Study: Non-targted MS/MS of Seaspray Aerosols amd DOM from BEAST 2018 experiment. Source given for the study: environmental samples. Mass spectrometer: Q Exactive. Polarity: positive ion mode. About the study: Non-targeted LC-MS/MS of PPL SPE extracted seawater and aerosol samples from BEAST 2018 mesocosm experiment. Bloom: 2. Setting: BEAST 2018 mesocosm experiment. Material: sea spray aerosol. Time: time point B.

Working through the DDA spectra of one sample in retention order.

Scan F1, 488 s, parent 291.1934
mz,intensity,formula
93.069,9,C7H9+
95.085,12,C7H11+
107.085,8,C8H11+
109.028,8,C6H5O2+
111.080,53,C7H11O+
121.100,8,C9H13+
123.080,16,C8H11O+
133.100,7,C10H13+
135.079,7,C9H11O+
151.074,100,C9H11O2+
163.111,7,C11H15O+
179.105,8,C11H15O2+
189.126,32,C13H17O+
197.116,16,C11H17O3+ (loss of C7H10)
207.137,77,C13H19O2+ (loss of C5H8O)
273.183,11,C18H25O2+ (loss of H2O)
282.165,7,
291.194,46,C18H27O3+ precursor
Result: Composition C18H27O3+; not identified further. Confidence 0.99.

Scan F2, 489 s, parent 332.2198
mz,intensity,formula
85.064,76,C5H9O+
162.127,6,C11H16N+
230.152,10,C15H20NO+
248.163,100,C15H22NO2+ (loss of C5H8O)
314.210,6,C20H28NO2+ (loss of H2O)
332.220,88,C20H30NO3+ precursor
Result: Composition C20H30NO3+; not identified further. Confidence 1.00.

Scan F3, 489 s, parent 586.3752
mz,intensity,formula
103.075,10,C5H11O2+
115.075,6,C6H11O2+
117.090,30,C6H13O2+
131.069,100,C6H11O3+
175.132,13,C9H19O3+
189.111,5,C9H17O4+
Result: Likely formula C27H52O12 ([M+NH4]+, ion C27H56NO12+). Likely class: Carboxylic acids and derivatives. Confidence 0.96.

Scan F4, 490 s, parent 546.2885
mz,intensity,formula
88.039,27,C3H6NO2+
107.085,12,C8H11+
120.080,100,C8H10N+
128.142,80,C8H18N+
153.126,15,C10H17O+
165.101,14,C9H13N2O+
189.101,25,C11H13N2O+
212.065,24,C8H10N3O4+
217.096,49,C12H13N2O2+
230.076,36,C8H12N3O5+
230.189,16,C16H24N+
234.122,18,C12H16N3O2+
245.091,22,C13H13N2O3+
285.180,18,C14H25N2O4+
317.220,15,C19H29N2O2+
432.247,58,C23H34N3O5+
528.276,13,
546.290,18,C27H40N5O7+ precursor
Result: Likely formula C27H39N5O7 ([M+H]+, ion C27H40N5O7+). Confidence 0.96.

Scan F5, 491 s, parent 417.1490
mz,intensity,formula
81.070,2,C6H9+
93.069,2,C7H9+
95.085,2,C7H11+
107.085,2,C8H11+
109.100,2,C8H13+
119.085,2,C9H11+
121.064,2,C8H9O+
121.100,2,C9H13+
123.080,2,C8H11O+
133.100,2,C10H13+
137.057,2,C6H10NaO2+
145.100,2,C11H13+
151.075,1,C9H11O2+
155.067,8,C6H12NaO3+
159.116,1,C12H15+
189.015,2,C8H6NaO4+
303.082,18,C14H16NaO6+
417.149,100,C20H26NaO8+ precursor
Result: Likely formula C20H26O8 ([M+Na]+, ion C20H26NaO8+). Confidence 0.96.
Structure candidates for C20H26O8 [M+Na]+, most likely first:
- 6-[2-(5-carboxypentoxycarbonyl)benzoyl]oxyhexanoic acid, O=C(O)CCCCCOC(=O)c1ccccc1C(=O)OCCCCCC(=O)O 0.14
- none of these 0.86

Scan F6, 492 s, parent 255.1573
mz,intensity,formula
95.085,5,C7H11+
109.100,15,C8H13+
137.095,6,C9H13O+
139.074,12,C8H11O2+
149.131,11,C11H17+
151.147,11,C11H19+
167.142,7,C11H19O+ (loss of C3H4O3)
191.142,4,C13H19O+ (loss of CH2O2 + H2O)
195.137,100,C12H19O2+ (loss of C2H4O2)
255.156,22,C14H23O4+ precursor
Result: Composition C14H23O4+; not identified further. Confidence 0.99.

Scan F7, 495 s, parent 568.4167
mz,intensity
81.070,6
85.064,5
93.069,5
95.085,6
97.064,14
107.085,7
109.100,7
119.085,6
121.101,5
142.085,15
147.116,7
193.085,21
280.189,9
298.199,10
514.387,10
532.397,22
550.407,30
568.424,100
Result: Not annotated.

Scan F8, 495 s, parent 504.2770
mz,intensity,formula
81.069,14,C6H9+
89.059,38,C4H9O2+
93.069,18,C7H9+
107.085,13,C8H11+
121.064,26,C8H9O+
133.085,25,C6H13O3+
159.064,100,C7H11O4+
165.090,16,C10H13O2+
173.131,18,C13H17+
175.110,20,C12H15O+
191.142,16,C13H19O+
215.142,20,C15H19O+
233.152,19,C15H21O2+
349.198,12,
367.209,16,C20H31O6+
391.210,16,C22H31O6+
409.219,14,C22H33O7+ (loss of C2H9NO3)
469.240,64,C24H37O9+ (loss of H2O + NH3)
Result: Likely formula C24H38O10 ([M+NH4]+, ion C24H42NO10+). Confidence 0.98.

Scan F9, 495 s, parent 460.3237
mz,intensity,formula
81.070,33,C6H9+
85.064,22,C5H9O+
89.059,100,
93.069,32,C7H9+
95.085,32,C7H11+
107.085,32,C8H11+
109.101,24,C8H13+
111.116,40,C8H15+
121.064,77,C8H9O+
121.100,23,C9H13+
129.126,28,C8H17O+
133.064,28,C9H9O+
133.085,82,
165.090,47,C10H13O2+
175.111,43,C12H15O+
231.173,29,C16H23O+
275.199,44,
315.178,49,C16H27O6+
Result: Likely formula C24H42O7 ([M+NH4]+, ion C24H46NO7+). Likely class: Benzene and substituted derivatives. Confidence 0.95.

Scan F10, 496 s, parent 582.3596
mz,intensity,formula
95.085,6,C7H11+
135.079,16,C9H11O+
170.116,35,C9H16NO2+
198.111,88,C10H16NO3+
199.147,6,C15H19+
217.157,7,C15H21O+
254.137,85,C13H20NO4+
257.188,8,C18H25O+
272.147,4,C13H22NO5+
275.199,13,C18H27O2+
546.339,100,C31H48NO7+ (loss of 2 H2O)
Result: Composition C31H52NO9+; not identified further. Confidence 0.93.

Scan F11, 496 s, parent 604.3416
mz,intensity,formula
89.061,2,
113.098,2,
123.118,1,
133.088,2,
191.106,2,C12H15O2+
275.160,7,C15H24NaO3+
294.129,16,C13H21NNaO5+
333.201,5,C18H30NaO4+
462.242,1,C23H37NNaO7+
488.258,1,C25H39NNaO7+
546.300,25,C28H45NNaO8+ (loss of C3H6O)
604.341,100,C31H51NNaO9+ precursor
Result: Composition C31H51NNaO9+; not identified further. This ion alone may not settle the call. Confidence 0.91.

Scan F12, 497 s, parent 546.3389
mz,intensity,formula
81.070,7,C6H9+
93.069,5,C7H9+
95.085,9,C7H11+
107.085,8,C8H11+
109.064,6,C7H9O+
123.079,5,C8H11O+
133.100,5,C10H13+
135.080,36,C9H11O+
145.100,5,C11H13+
170.116,48,C9H16NO2+
198.111,100,C10H16NO3+
199.147,6,C15H19+
217.158,8,C15H21O+
254.137,73,C13H20NO4+
257.188,6,C18H25O+
275.199,12,C18H27O2+
528.330,5,
546.340,96,C31H48NO7+ precursor
Result: Precursor ion composition C31H48NO7+; no structure assigned. Co-elutes with F10, which gives this ion as a fragment: possibly formed in the source.

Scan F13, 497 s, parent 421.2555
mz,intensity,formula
81.069,9,C6H9+
83.085,6,C6H11+
85.064,11,C5H9O+
93.069,4,C7H9+
95.085,6,C7H11+
107.085,6,C8H11+
109.100,57,C8H13+
111.116,64,C8H15+
119.085,4,C9H11+
121.101,5,C9H13+
127.111,100,C8H15O+
129.126,47,C8H17O+
149.022,100,C8H5O3+
167.033,24,C8H7O4+
421.256,15,C24H37O6+ precursor
Result: Composition C24H37O6+; not identified further. Confidence 0.94.

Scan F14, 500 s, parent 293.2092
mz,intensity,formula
81.070,34,C6H9+
85.064,39,C5H9O+
93.069,24,C7H9+
95.048,23,C6H7O+
95.085,54,C7H11+
107.085,36,C8H11+
109.101,45,C8H13+
113.095,30,C7H13O+
119.085,27,C9H11+
121.100,37,C9H13+
133.100,32,C10H13+
147.116,23,C11H15+
149.095,31,C10H13O+
159.116,28,C12H15+
219.137,39,C14H19O2+ (loss of C4H10O)
233.151,33,
275.199,68,C18H27O2+ (loss of H2O)
293.210,100,C18H29O3+ precursor
Result: Composition C18H29O3+; not identified further. Confidence 1.00.

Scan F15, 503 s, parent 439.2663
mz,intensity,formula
81.070,6,C6H9+
83.085,8,C6H11+
85.064,5,C5H9O+
95.085,6,C7H11+
107.085,4,C8H11+
109.100,39,C8H13+
111.116,71,C8H15+
127.111,70,C8H15O+
129.126,82,C8H17O+
147.137,6,C8H19O2+
149.022,100,C8H5O3+
167.033,31,C8H7O4+
Result: Likely formula C24H38O7 ([M+H]+, ion C24H39O7+). Confidence 0.98.

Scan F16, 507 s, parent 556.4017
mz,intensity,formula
97.064,19,C6H9O+
115.075,100,C6H11O2+
117.090,34,C6H13O2+
131.069,7,C6H11O3+
173.116,5,C9H17O3+
175.132,13,C9H19O3+
233.173,5,C12H25O4+
Result: Likely formula C27H54O10 ([M+NH4]+, ion C27H58NO10+). Confidence 0.97.

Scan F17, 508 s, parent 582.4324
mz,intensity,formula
81.069,3,C6H9+
95.085,4,C7H11+
97.064,9,C6H9O+
107.085,4,C8H11+
110.096,4,C7H12N+
119.085,4,C9H11+
138.090,4,C8H12NO+
147.116,4,C11H15+
156.101,15,C8H14NO2+
238.179,8,C14H24NO2+
294.204,5,C17H28NO3+
312.215,12,C17H30NO4+
472.375,10,C30H50NO3+
490.386,9,C30H52NO4+ (loss of C3H8O3)
528.402,7,C33H54NO4+ (loss of 3 H2O)
546.412,20,C33H56NO5+ (loss of 2 H2O)
564.422,29,C33H58NO6+ (loss of H2O)
582.433,100,C33H60NO7+ precursor
Result: Composition C33H60NO7+; not identified further. Confidence 0.94.

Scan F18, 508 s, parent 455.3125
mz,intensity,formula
81.070,61,C6H9+
93.069,43,C7H9+
95.085,73,C7H11+
105.069,34,C8H9+
107.085,64,C8H11+
109.100,73,C8H13+
119.085,43,C9H11+
121.100,54,C9H13+
123.116,45,C9H15+
125.095,35,C8H13O+
133.100,36,C10H13+
135.116,38,C10H15+
145.100,44,C11H13+
159.116,41,C12H15+
173.095,58,C12H13O+
227.142,40,C16H19O+
437.303,100,C29H41O3+ (loss of H2O)
455.318,49,
Result: Composition C29H43O4+; not identified further. Confidence 1.00.

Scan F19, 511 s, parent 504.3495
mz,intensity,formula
87.044,18,C4H7O2+
89.059,100,C4H9O2+
121.064,18,C8H9O+
131.069,9,C6H11O3+
133.064,33,C9H9O+
133.085,66,C6H13O3+
135.079,7,C9H11O+
147.079,23,C10H11O+
161.095,12,C11H13O+
175.110,32,C12H15O+
177.111,17,C8H17O4+
219.137,18,C14H19O2+
231.173,31,C16H23O+
275.199,39,C18H27O2+
319.225,8,
399.235,7,
413.251,20,
469.313,45,C26H45O7+ (loss of H2O + NH3)
Result: Likely formula C26H46O8 ([M+NH4]+, ion C26H50NO8+). Confidence 0.98.

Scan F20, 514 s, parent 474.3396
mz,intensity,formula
81.070,12,C6H9+
83.085,19,C6H11+
87.044,13,C4H7O2+
89.059,100,
121.064,19,C8H9O+
125.132,23,C9H17+
133.064,26,C9H9O+
133.085,79,
147.079,33,C10H11O+
161.095,29,C11H13O+
175.111,22,C12H15O+
189.126,12,C13H17O+
245.188,26,C17H25O+
289.214,52,
315.178,13,C16H27O6+
355.209,13,
369.225,16,
439.303,35,C25H43O6+ (loss of H2O + NH3)
Result: Likely formula C25H44O7 ([M+NH4]+, ion C25H48NO7+). Confidence 0.96.

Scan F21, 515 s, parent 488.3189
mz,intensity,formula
89.059,42,C4H9O2+
93.069,16,C7H9+
95.085,12,C7H11+
97.064,14,C6H9O+
97.101,15,C7H13+
99.043,19,C5H7O2+
111.116,26,C8H15+
113.059,19,C6H9O2+
121.064,61,C8H9O+
121.100,19,C9H13+
133.085,32,C6H13O3+
139.111,56,C9H15O+
157.121,20,C9H17O2+
165.090,37,C10H13O2+
183.137,100,C11H19O2+
209.116,27,C12H17O3+
315.178,42,C16H27O6+
453.281,70,C25H41O7+ (loss of H2O + NH3)
Result: Likely formula C25H42O8 ([M+NH4]+, ion C25H46NO8+). Confidence 0.98.

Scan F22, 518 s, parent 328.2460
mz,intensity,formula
95.085,5,
99.080,5,
123.080,5,C8H11O+
140.106,29,C8H14NO+
141.090,5,
158.116,100,C8H16NO2+
176.127,45,C8H18NO3+
310.235,13,C18H32NO3+ (loss of H2O)
328.246,35,C18H34NO4+ precursor
Result: C18H33NO4, [M+H]+: CC(C)CC1NC(=O)CCCCCCCC(C)OC(=O)CC1O or an isomer (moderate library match).

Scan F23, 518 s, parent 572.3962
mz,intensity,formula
97.064,6,C6H9O+
99.080,8,C6H11O+
101.095,5,C6H13O+
103.075,9,C5H11O2+
115.075,21,C6H11O2+
117.090,100,C6H13O2+
131.069,91,C6H11O3+
161.116,6,C8H17O3+
175.132,45,C9H19O3+
189.111,15,C9H17O4+
219.158,4,C11H23O4+
233.173,14,C12H25O4+
247.152,4,C12H23O5+
554.315,6,
Result: Likely formula C27H54O11 ([M+NH4]+, ion C27H58NO11+). Confidence 0.99.
Structure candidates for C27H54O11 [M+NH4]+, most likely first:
- CC(O)COC(C)COC(C)COC(C)COC(C)COC(C)COC(C)COC(C)COC(C)C(=O)O (in silico) 0.10
- CC(O)COC(C)COC(C)COC(C)COC(C)COC(C)COC(C)COC(C)COCCC(=O)O 0.06
- CC(O)COC(C)COC(C)COC(C)C(=O)OC(C)COC(C)COC(C)COC(C)COC(C)CO 0.06
- none of these 0.78

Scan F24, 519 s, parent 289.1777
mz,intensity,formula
93.069,5,C7H9+
109.064,7,C7H9O+
121.064,5,C8H9O+
121.100,14,C9H13+
147.079,6,C10H11O+
149.059,88,C9H9O2+
149.095,14,C10H13O+
151.074,7,C9H11O2+
173.095,5,C12H13O+
177.090,12,C11H13O2+
187.110,5,C13H15O+
189.126,10,C13H17O+
191.105,27,C12H15O2+ (loss of C6H10O)
192.113,8,
213.126,6,C15H17O+ (loss of C3H8O2)
229.157,8,C16H21O+ (loss of C2H4O2)
271.167,57,C18H23O2+ (loss of H2O)
289.178,100,C18H25O3+ precursor
Result: Composition C18H25O3+; not identified further. Confidence 1.00.

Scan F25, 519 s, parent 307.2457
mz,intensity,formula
81.070,13,C6H9+
93.069,11,C7H9+
95.085,14,C7H11+
97.101,9,C7H13+
107.048,14,C7H7O+
107.085,15,C8H11+
109.064,9,C7H9O+
109.100,18,C8H13+
115.111,100,C7H15O+
117.090,62,C6H13O2+
119.085,9,C9H11+
121.064,16,C8H9O+
121.100,10,C9H13+
135.079,10,C9H11O+
149.059,23,
173.152,84,C10H21O2+
289.178,11,
289.215,26,
Result: Likely formula C16H34O5 ([M+H]+, ion C16H35O5+). Likely class: Organooxygen compounds. Confidence 0.95.

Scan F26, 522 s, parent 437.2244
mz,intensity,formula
109.100,2,C8H13+
120.965,2,
127.111,3,C8H15O+
139.072,2,C6H12NaO2+
146.981,15,C2H5NaO4P+
157.082,21,C6H14NaO3+
164.991,2,C2H7NaO5P+
203.043,2,C6H13NaO4P+
219.038,9,C6H13NaO5P+
221.053,9,C6H15NaO5P+
237.048,14,C6H15NaO6P+
321.142,3,C12H27NaO6P+
337.136,28,C12H27NaO7P+
437.224,100,C18H39NaO8P+ precursor
Result: Likely formula C18H39O8P ([M+Na]+, ion C18H39NaO8P+). Likely class: Organic phosphoric acids and derivatives. Confidence 0.97.
Structure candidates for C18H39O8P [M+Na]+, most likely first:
- bis(2-butoxyethyl) 2-(4-hydroxybutoxy)ethyl phosphate, CCCCOCCOP(=O)(OCCOCCCC)OCCOCCCCO 0.35
- bis(2-butoxyethyl) 2-(3-hydroxybutoxy)ethyl phosphate, CCCCOCCOP(=O)(OCCOCCCC)OCCOCCC(C)O 0.25
- bis(2-butoxyethyl) 2-(2-hydroxybutoxy)ethyl phosphate, CCCCOCCOP(=O)(OCCOCCCC)OCCOCC(O)CC (in silico) 0.04
- none of these 0.36

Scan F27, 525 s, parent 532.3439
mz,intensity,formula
87.044,20,C4H7O2+
89.059,62,C4H9O2+
93.069,15,C7H9+
103.038,24,C4H7O3+
111.116,29,C8H15+
113.059,30,C6H9O2+
121.064,59,C8H9O+
121.100,20,C9H13+
133.085,46,C6H13O3+
139.111,47,C9H15O+
147.079,15,C10H11O+
157.121,17,C9H17O2+
165.090,44,C10H13O2+
183.137,100,C11H19O2+
209.115,14,C12H17O3+
321.204,13,
359.204,22,C18H31O7+
497.307,79,C27H45O8+ (loss of H2O + NH3)
Result: Likely formula C27H46O9 ([M+NH4]+, ion C27H50NO9+). Confidence 0.93.

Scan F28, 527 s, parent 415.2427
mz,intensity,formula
81.069,18,C6H9+
83.085,37,C6H11+
98.983,52,H4O4P+
101.095,48,C6H13O+
109.100,10,
124.999,27,C2H6O4P+
143.009,97,C2H8O5P+
197.056,19,C6H14O5P+
199.072,100,C6H16O5P+
214.952,21,
243.098,96,C8H20O6P+
297.144,50,C12H26O6P+
299.160,29,C12H28O6P+
315.155,16,C12H28O7P+
328.079,11,
343.186,19,C14H32O7P+ (loss of C4H8O)
397.231,18,C18H38O7P+ (loss of H2O)
415.243,24,C18H40O8P+ precursor
Result: C18H39O8P, [M+H]+: CCCCOCCOP(=O)(OCCOCCCC)OCCOCCC(C)O or an isomer (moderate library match).

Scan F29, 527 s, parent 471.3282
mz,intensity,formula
81.069,43,C6H9+
93.069,32,C7H9+
95.085,50,C7H11+
97.064,26,C6H9O+
97.101,38,C7H13+
107.085,41,C8H11+
109.100,100,C8H13+
113.059,35,C6H9O2+
119.085,37,C9H11+
121.064,25,C8H9O+
121.100,43,C9H13+
123.116,38,C9H15+
127.111,56,C8H15O+
133.100,27,C10H13+
135.116,25,C10H15+
145.100,24,C11H13+
159.116,30,C12H15+
453.286,25,
Result: Level 4: C26H46O7 | [M+H]+.
